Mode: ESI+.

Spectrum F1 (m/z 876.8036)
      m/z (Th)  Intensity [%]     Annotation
      577.5191            100    C37H69O4+
      603.5347             50    C39H71O4+
       95.0856             33       C7H11+
       83.0857             24       C6H11+
       81.0701             21        C6H9+
      109.1014             16       C8H13+
      121.1012             13
      135.1168             13      C10H15+
       97.1013             12       C7H13+
      265.2531             10     C18H33O+
      111.1168              9       C8H15+
       85.1013              7       C6H13+
       93.0700              6        C7H9+
      123.1167              6       C9H15+
      149.1318              5      C11H17+
       79.0543              5        C6H7+
      696.6255              5
      107.0858              5       C8H11+
      605.5644              4
      524.4521              4
       91.9057              4
      759.5344              4
      225.1128              3
      239.2375              3
      343.2103              3
      212.0845              3
       78.1132              3
Interpretation: Level 3: TG 52:2 | C55H102O6 | [M+NH4]+. RT = 718 s

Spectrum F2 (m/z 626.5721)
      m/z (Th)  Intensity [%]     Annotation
      324.2899            100   C20H38NO2+
      310.2742             68   C19H36NO2+
      608.5615             65 C38H74NO4+ loss of H2O
      590.5508             51 C38H72NO3+ loss of 2 H2O
      292.2636             35    C19H34NO+
      306.2793             18    C20H36NO+
      342.3005             17   C20H40NO3+
      576.5356             17 C37H70NO3+ loss of CH6O2
      110.0601             16      C6H8NO+
      146.0812             15    C6H12NO3+
       98.0601             13      C5H8NO+
      626.5720             12    precursor
       84.0446             12      C4H6NO+
      594.5464             12 C37H72NO4+ loss of CH4O
      278.2480             12    C18H32NO+
      296.2585             11   C18H34NO2+
      112.0757             11     C6H10NO+
      114.0550             11     C5H8NO2+
      116.0706             11    C5H10NO2+
      124.0758              9     C7H10NO+
      328.2848              8   C19H38NO3+
       95.0856              8       C7H11+
       81.0701              7        C6H9+
       83.0857              6       C6H11+
      284.2950              6    C18H38NO+
      109.1012              6       C8H13+
       93.0699              5        C7H9+
       97.1012              5       C7H13+
      412.3420              5   C24H46NO4+
      127.0752              5     C7H11O2+
      264.2688              4     C18H34N+
      121.1012              4
      107.0855              4       C8H11+
      128.0706              4    C6H10NO2+
      135.0805              4      C9H11O+
      293.2476              3
Interpretation: Ion C38H76NO5+, likely [M+H]+ of C38H75NO5; structure open. (p = 0.97). RT = 684 s

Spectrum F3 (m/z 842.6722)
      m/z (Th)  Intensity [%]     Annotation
      662.6083            100   C42H80NO4+
      282.2794             88    C18H36NO+
      264.2693             50     C18H34N+
      300.2899             25   C18H38NO2+
      680.6214             24   C42H82NO5+
      644.5966             20   C42H78NO3+
       95.0856             16       C7H11+
      265.2525             13     C18H33O+
       81.0703              8        C6H9+
      252.2695              8     C17H34N+
       86.0601              7      C4H8NO+
      109.1014              6       C8H13+
       97.1013              6       C7H13+
      121.1010              5
      254.2838              5     C17H36N+
      135.1167              5      C10H15+
      626.5858              5
       91.9062              5
       93.0703              5        C7H9+
       90.0555              4     C3H8NO2+
      674.0336              4
      404.3495              4
       83.0860              3
Interpretation: Ion C48H92NO10+, likely [M+H]+ of C48H91NO10; structure open. (p = 0.97). RT = 681 s

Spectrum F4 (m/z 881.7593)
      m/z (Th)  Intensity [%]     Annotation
      881.7596            100    precursor
      599.5012             11
       81.0700             10        C6H9+
       95.0858             10       C7H11+
      577.5171             10
      109.1011              7       C8H13+
       83.0859              6       C6H11+
      192.2159              5
      262.1200              4   C15H18O4+•
      149.1359              4
      220.0539              4
      152.9108              4
      208.0867              4
      262.7234              4
       79.0543              4        C6H7+
Interpretation: Best ion formula, uncertain: C55H102NaO6+. RT = 753 s

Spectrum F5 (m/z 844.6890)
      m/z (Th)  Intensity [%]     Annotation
      664.6246            100   C42H82NO4+
      282.2791             69    C18H36NO+
      264.2693             40     C18H34N+
      682.6340             23   C42H84NO5+
      300.2906             18   C18H38NO2+
      646.6129             12   C42H80NO3+
      265.2527              9     C18H33O+
       95.0856              9       C7H11+
       81.0700              8        C6H9+
       86.0601              7      C4H8NO+
      270.2794              7    C17H36NO+
      252.2693              7     C17H34N+
      109.1013              5       C8H13+
      424.3773              5   C26H50NO3+
      628.6029              5
       83.0859              4       C6H11+
      613.5140              4
      143.0850              4
      618.1112              4
      349.8098              4
      186.8287              4
      427.4196              4
      788.9927              4
      107.0858              3
      445.9686              3
      254.2854              3
      155.8080              3
      624.5619              3
      220.0512              3
Interpretation: Ion C48H94NO10+, likely [M+H]+ of C48H93NO10; structure open. (p = 0.95). RT = 751 s

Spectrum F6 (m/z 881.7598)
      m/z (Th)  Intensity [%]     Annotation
      881.7586            100    precursor
      599.5024             15
       95.0859             11       C7H11+
      577.5219             11    C37H69O4+
       81.0704              9        C6H9+
      625.5193              7  C39H70NaO4+
      109.1011              7       C8H13+
       83.0859              6       C6H11+
      701.6682              5    C43H89O6+
       97.1015              5       C7H13+
      603.5351              4
      575.3105              3
      830.3513              3
      419.4429              3
      443.7539              3
      792.5523              3
      302.1453              3
       84.0977              2
Interpretation: Best ion formula, uncertain: C55H102NaO6+. RT = 798 s

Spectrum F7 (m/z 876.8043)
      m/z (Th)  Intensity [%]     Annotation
      577.5192            100    C37H69O4+
      603.5341             52    C39H71O4+
       81.0700             26        C6H9+
       95.0855             21       C7H11+
       83.0856             21       C6H11+
      109.1015             18       C8H13+
       97.1013             17       C7H13+
      135.1170             12      C10H15+
       91.9045             11
      121.1009              9
      265.2523              9     C18H33O+
       93.0699              8        C7H9+
      123.1169              7       C9H15+
      111.1162              6       C8H15+
      149.1329              6      C11H17+
      247.2417              6      C18H31+
      605.5493              6    C39H73O4+
      232.0283              6
      305.0250              5
      871.4818              5
      251.1028              5
      173.0478              4
       85.1013              4       C6H13+
      159.8693              4
Interpretation: [M+NH4]+ of TG 52:2, C55H102O6 (rule-based lipid annotation). RT = 697 s

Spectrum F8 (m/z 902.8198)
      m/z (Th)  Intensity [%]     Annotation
      603.5355            100    C39H71O4+
       95.0857             23       C7H11+
       81.0702             19        C6H9+
      121.1013             18
      109.1015             15       C8H13+
       83.0858             12       C6H11+
       97.1014             10       C7H13+
      265.2539             10     C18H33O+
      135.1168              9      C10H15+
      111.1173              6       C8H15+
       91.9058              6
      149.1328              6      C11H17+
       93.0702              6        C7H9+
      123.1169              4       C9H15+
      577.5229              4
      621.0145              3
      339.2910              3
       79.0545              3
Interpretation: triacylglycerol; TG 54:3; C57H104O6; [M+NH4]+. RT = 805 s

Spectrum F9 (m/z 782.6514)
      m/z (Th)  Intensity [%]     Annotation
      602.5875            100   C40H76NO2+
      310.3107             35    C20H40NO+
      620.5984             23   C40H78NO3+
      292.3000             19     C20H38N+
       95.0856              8       C7H11+
       81.0701              8        C6H9+
      328.3212              6   C20H42NO2+
      584.5782              6    C40H74NO+
      121.1014              4
      109.1011              4
       83.0859              4
       97.1013              3
Interpretation: Composition C46H88NO8+; not identified further. (p = 1.00). RT = 695 s

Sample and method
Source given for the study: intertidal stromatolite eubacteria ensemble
MS platform: Q Exactive
Preparation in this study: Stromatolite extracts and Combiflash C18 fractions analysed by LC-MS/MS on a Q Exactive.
Setting: intertidal pool
Study: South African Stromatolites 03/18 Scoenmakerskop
